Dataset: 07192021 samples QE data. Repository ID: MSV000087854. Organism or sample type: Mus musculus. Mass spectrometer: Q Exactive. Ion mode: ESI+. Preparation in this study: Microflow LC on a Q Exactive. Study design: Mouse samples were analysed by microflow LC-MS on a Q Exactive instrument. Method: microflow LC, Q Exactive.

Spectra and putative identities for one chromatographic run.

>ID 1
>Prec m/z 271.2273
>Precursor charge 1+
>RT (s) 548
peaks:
57.070 : 39% [C4H9+]
69.070 : 69% [C5H9+]
71.086 : 61% [C5H11+]
81.070 : 73% [C6H9+]
83.086 : 60% [C6H11+]
95.086 : 67% [C7H11+]
97.101 : 70% [C7H13+]
109.101 : 56% [C8H13+]
217.195 : 42%
271.227 : 100% [C16H31O3+ (precursor)]
Level 3: related to FA 16:1, with +O (+15.9949 Da). 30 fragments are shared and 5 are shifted. Likely C16H30O3, observed as [M+H]+. Suggests an extra oxygen (hydroxylated or oxidized form). The link is tentative.

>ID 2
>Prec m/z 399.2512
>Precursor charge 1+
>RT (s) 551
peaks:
55.055 : 34% [C4H7+]
57.070 : 66% [C4H9+]
59.050 : 8% [C3H7O+]
83.086 : 30% [C6H11+]
98.984 : 9% [H4O4P+]
101.096 : 26% [C6H13O+]
125.001 : 7% [C2H6O4P+]
143.011 : 20% [C2H8O5P+]
199.073 : 100% [C6H16O5P+]
299.162 : 44% [C12H28O6P+]
Tri(butoxyethyl)phosphate, CCCCOCCOP(=O)(OCCOCCCC)OCCOCCCC; C18H39O7P, [M+H]+. No standard was run. Class: Organic phosphoric acids and derivatives. Confidence 0.97.
Ranked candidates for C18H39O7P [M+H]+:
Tri(butoxyethyl)phosphate, CCCCOCCOP(=O)(OCCOCCCC)OCCOCCCC: 0.97
none of these: 0.03

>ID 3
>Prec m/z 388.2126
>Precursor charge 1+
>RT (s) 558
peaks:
67.085 : 4%
74.097 : 12% [C4H12N+]
105.034 : 16% [C7H5O+]
110.935 : 4%
163.076 : 100% [C10H11O2+]
208.213 : 5%
Ion formula C22H30NO5+; adduct and structure open. Confidence 0.90.

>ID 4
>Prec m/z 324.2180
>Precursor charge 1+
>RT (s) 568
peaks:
57.070 : 100% [C4H9+]
69.070 : 56% [C5H9+]
71.086 : 80% [C5H11+]
83.086 : 59% [C6H11+]
95.086 : 52% [C7H11+]
97.101 : 60% [C7H13+]
135.117 : 68% [C10H15+]
149.023 : 88% [C8H5O3+]
247.242 : 95%
265.253 : 78%
Likely formula C18H26O4 ([M+NH4]+, ion C18H30NO4+). Confidence 0.95.

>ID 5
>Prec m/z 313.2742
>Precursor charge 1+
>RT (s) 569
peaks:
57.070 : 27% [C4H9+]
69.070 : 32% [C5H9+]
71.086 : 27% [C5H11+]
81.070 : 44% [C6H9+]
83.086 : 31% [C6H11+]
91.054 : 100% [C7H7+]
95.086 : 40% [C7H11+]
97.101 : 36% [C7H13+]
109.101 : 25% [C8H13+]
149.024 : 43%
Ion formula C19H37O3+; adduct and structure open. Confidence 1.00.

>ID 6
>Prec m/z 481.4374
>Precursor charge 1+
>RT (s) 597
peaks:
69.070 : 3%
75.101 : 1%
86.097 : 2%
88.039 : 100% [C3H6NO2+]
98.097 : 16% [C6H12N+]
116.107 : 16% [C6H14NO+]
144.102 : 65% [C7H14NO2+]
230.794 : 1%
314.302 : 1%
428.874 : 2%
Level 4: C29H56N2O3 | [M+H]+.

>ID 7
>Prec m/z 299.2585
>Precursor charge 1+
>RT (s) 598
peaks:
57.070 : 55% [C4H9+]
69.070 : 69% [C5H9+]
71.086 : 46% [C5H11+]
81.070 : 80% [C6H9+]
83.086 : 76% [C6H11+]
95.086 : 98% [C7H11+]
97.101 : 66% [C7H13+]
109.101 : 76% [C8H13+]
123.117 : 32% [C9H15+]
253.253 : 100% [C17H33O+]
Ion formula C18H35O3+; adduct and structure open. Class: Fatty Acyls. Confidence 1.00.

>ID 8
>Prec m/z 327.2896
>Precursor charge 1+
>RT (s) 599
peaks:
57.070 : 29% [C4H9+]
69.070 : 57% [C5H9+]
81.070 : 64% [C6H9+]
83.086 : 74% [C6H11+]
95.086 : 100% [C7H11+]
97.101 : 73% [C7H13+]
109.101 : 71% [C8H13+]
111.117 : 29% [C8H15+]
123.117 : 29% [C9H15+]
291.269 : 25%
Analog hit: MG 18:1 | [M+H-H2O]+ | delta -12.0000 | -C. 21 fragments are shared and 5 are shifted. That gives C20H39O3+. The link is tentative.

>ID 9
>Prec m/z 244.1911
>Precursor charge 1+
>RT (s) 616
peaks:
69.070 : 35% [C5H9+]
81.070 : 82% [C6H9+]
83.086 : 73% [C6H11+]
93.070 : 30% [C7H9+]
95.086 : 52% [C7H11+]
97.101 : 67% [C7H13+]
107.086 : 44% [C8H11+]
121.101 : 48% [C9H13+]
163.148 : 100% [C12H19+]
181.159 : 76% [C12H21O+]
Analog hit: Brassylic acid | O=C(O)CCCCCCCCCCCC(=O)O | [M+H]+ | delta -0.9840 | +HN -O. (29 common, 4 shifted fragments) Likely C13H25NO3, observed as [M+H]+. Probably O replaced by NH (such as acid to amide); the site is not known. The link is tentative.

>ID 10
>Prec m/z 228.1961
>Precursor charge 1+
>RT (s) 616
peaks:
67.055 : 31% [C5H7+]
69.070 : 20% [C5H9+]
81.070 : 45% [C6H9+]
83.086 : 39% [C6H11+]
95.086 : 100% [C7H11+]
97.101 : 31% [C7H13+]
109.101 : 65% [C8H13+]
133.101 : 22% [C10H13+]
175.148 : 74% [C13H19+]
193.159 : 33% [C13H21O+]
Ion formula C13H26NO2+; adduct and structure open. Class: Fatty Acyls. Confidence 1.00.

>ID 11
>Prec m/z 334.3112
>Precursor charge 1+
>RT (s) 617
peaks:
67.055 : 49% [C5H7+]
81.070 : 100% [C6H9+]
95.086 : 100% [C7H11+]
109.101 : 79% [C8H13+]
121.102 : 28% [C9H13+]
123.117 : 45% [C9H15+]
135.117 : 28% [C10H15+]
137.132 : 25% [C10H17+]
317.285 : 66% [C22H37O+]
334.314 : 30% [C22H40NO+ (precursor)]
Ion formula C22H40NO+; adduct and structure open. Confidence 1.00.

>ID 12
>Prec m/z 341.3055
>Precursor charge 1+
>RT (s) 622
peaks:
57.034 : 11% [C3H5O+]
57.070 : 36% [C4H9+]
71.086 : 30% [C5H11+]
81.070 : 15% [C6H9+]
83.086 : 11% [C6H11+]
85.101 : 20% [C6H13+]
95.086 : 21% [C7H11+]
97.101 : 10% [C7H13+]
109.101 : 11% [C8H13+]
341.305 : 100% [C21H41O3+ (precursor)]
Ion formula C21H41O3+; adduct and structure open. Class: Glycerolipids. Confidence 1.00.

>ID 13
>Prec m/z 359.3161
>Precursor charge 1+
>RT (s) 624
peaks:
57.070 : 86% [C4H9+]
67.055 : 24% [C5H7+]
71.086 : 78% [C5H11+]
81.070 : 49% [C6H9+]
83.086 : 32% [C6H11+]
85.101 : 51% [C6H13+]
95.086 : 79% [C7H11+]
97.101 : 40% [C7H13+]
109.101 : 40% [C8H13+]
341.305 : 100% [C21H41O3+]
Lipid MG 18:0 (C21H42O4, [M+H]+), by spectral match. Class: monoacylglycerol.

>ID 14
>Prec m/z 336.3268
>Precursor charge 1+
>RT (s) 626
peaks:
67.055 : 40% [C5H7+]
69.070 : 55% [C5H9+]
81.070 : 82% [C6H9+]
83.086 : 63% [C6H11+]
95.086 : 88% [C7H11+]
97.101 : 55% [C7H13+]
109.101 : 60% [C8H13+]
301.289 : 38% [C22H37+]
319.300 : 100% [C22H39O+]
336.327 : 50% [C22H42NO+ (precursor)]
Likely formula C22H41NO ([M+H]+, ion C22H42NO+). Confidence 0.94.

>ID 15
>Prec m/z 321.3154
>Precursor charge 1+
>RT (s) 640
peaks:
67.055 : 23% [C5H7+]
69.070 : 59% [C5H9+]
81.070 : 44% [C6H9+]
83.086 : 56% [C6H11+]
95.086 : 48% [C7H11+]
97.101 : 47% [C7H13+]
109.102 : 34% [C8H13+]
135.118 : 23% [C10H15+]
303.306 : 23% [C22H39+]
321.315 : 100% [C22H41O+ (precursor)]
Ion formula C22H41O+; adduct and structure open. Class: Fatty Acyls. May be an in-source fragment. Confidence 1.00.

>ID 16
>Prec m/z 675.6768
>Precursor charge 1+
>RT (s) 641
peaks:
57.070 : 17% [C4H9+]
69.070 : 25% [C5H9+]
81.070 : 18% [C6H9+]
83.086 : 28% [C6H11+]
95.086 : 20% [C7H11+]
97.101 : 28% [C7H13+]
135.117 : 15% [C10H15+]
303.305 : 21% [C22H39+]
321.316 : 26% [C22H41O+]
338.342 : 100% [C22H44NO+]
Ion formula C44H87N2O2+; adduct and structure open. Class: Fatty Acyls. Confidence 0.99.

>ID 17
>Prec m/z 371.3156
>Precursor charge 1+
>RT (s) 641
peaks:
51.987 : 2%
55.055 : 10% [C4H7+]
57.070 : 21% [C4H9+]
66.013 : 2%
71.086 : 25% [C5H11+]
83.049 : 9% [C5H7O+]
101.060 : 66% [C5H9O2+]
111.044 : 75% [C6H7O2+]
129.055 : 100% [C6H9O3+]
147.065 : 79% [C6H11O4+]
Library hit: Di(2-ethylhexyl) adipate; C22H42O4; [M+H]+; CCCCC(CC)COC(=O)CCCCC(=O)OCC(CC)CCCC. Compound class: Lipids and lipid-like molecules / Fatty Acyls.

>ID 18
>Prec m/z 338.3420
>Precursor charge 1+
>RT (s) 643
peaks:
57.070 : 47% [C4H9+]
69.070 : 64% [C5H9+]
71.086 : 31% [C5H11+]
81.070 : 39% [C6H9+]
83.086 : 68% [C6H11+]
95.086 : 44% [C7H11+]
97.101 : 64% [C7H13+]
303.305 : 35% [C22H39+]
321.316 : 41% [C22H41O+]
338.342 : 100% [C22H44NO+ (precursor)]
Ion formula C22H44NO+; adduct and structure open. Class: Fatty Acyls. May be an in-source fragment. Confidence 1.00.

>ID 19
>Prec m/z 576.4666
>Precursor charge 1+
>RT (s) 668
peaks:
57.070 : 24% [C4H9+]
69.070 : 7% [C5H9+]
71.086 : 20% [C5H11+]
73.029 : 17% [C3H5O2+]
85.101 : 13% [C6H13+]
97.101 : 10% [C7H13+]
105.001 : 100% [C3H5O2S+]
111.117 : 8% [C8H15+]
123.011 : 6% [C3H7O3S+]
345.209 : 9%
Likely formula C32H62O5S ([M+NH4]+, ion C32H66NO5S+). Class: Carboxylic acids and derivatives. Confidence 0.91.
Ranked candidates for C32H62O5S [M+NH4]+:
CCCCCCCCCCCCCCOC(=O)CCS(=O)CCC(=O)OCCCCCCCCCCCC (in silico): 0.20
none of these: 0.80

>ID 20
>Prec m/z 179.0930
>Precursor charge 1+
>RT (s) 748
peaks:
68.050 : 5% [C4H6N+]
95.061 : 28% [C5H7N2+]
96.056 : 4% [C4H6N3+]
97.040 : 3%
110.071 : 4%
120.056 : 8% [C6H6N3+]
125.051 : 2%
137.082 : 100% [C6H9N4+]
161.083 : 3%
179.093 : 17% [C8H11N4O+ (precursor)]
Ion formula C8H11N4O+; adduct and structure open. Confidence 1.00.
